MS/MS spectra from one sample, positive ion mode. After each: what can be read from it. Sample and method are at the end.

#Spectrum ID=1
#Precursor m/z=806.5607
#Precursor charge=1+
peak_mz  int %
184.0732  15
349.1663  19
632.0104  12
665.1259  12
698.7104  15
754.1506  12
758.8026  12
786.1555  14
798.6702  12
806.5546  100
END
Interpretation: phosphatidylcholine; PC 38:6; C46H80NO8P; [M+H]+. Only the total of carbons and double bonds is known. Observed at 495 s.

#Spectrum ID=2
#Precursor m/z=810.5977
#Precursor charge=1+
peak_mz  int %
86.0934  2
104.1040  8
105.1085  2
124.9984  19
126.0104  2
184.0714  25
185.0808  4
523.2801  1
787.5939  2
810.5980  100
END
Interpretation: Assigned ions: 185.0808 C9H13O4+, 184.0714 C5H15NO4P+. Level 3: PC 38:4 | C46H84NO8P | [M+H]+. Observed at 553 s.

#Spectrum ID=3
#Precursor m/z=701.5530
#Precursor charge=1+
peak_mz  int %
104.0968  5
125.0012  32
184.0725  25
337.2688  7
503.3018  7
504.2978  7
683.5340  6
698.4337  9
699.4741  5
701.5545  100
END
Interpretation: Level 3: SM 34:2;O2 | C39H77N2O6P | [M+H]+. Observed at 662 s.

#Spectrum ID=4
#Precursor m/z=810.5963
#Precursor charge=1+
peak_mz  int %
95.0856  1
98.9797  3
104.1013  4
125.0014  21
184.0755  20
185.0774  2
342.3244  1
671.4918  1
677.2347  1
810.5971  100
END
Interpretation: Assigned ions: 184.0755 C12H10NO+, 95.0856 C7H11+. Lipid PC 38:4 (C46H84NO8P, [M+H]+); chains and positions are not fixed. (p = 0.95). Observed at 685 s.

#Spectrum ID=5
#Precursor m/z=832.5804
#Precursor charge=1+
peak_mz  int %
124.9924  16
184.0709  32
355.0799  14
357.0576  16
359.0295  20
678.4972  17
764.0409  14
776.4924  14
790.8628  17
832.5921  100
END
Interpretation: PC 40:7, C48H82NO8P, [M+H]+; phosphatidylcholine by its class-specific fragments. Observed at 692 s.

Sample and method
Mass spectrometer: micrOTOF-Q II
This injection: run type: blank
Data set: Study on the metabolomics and lipidomics approach of cells infected by SARS-CoV-2 virus
Repository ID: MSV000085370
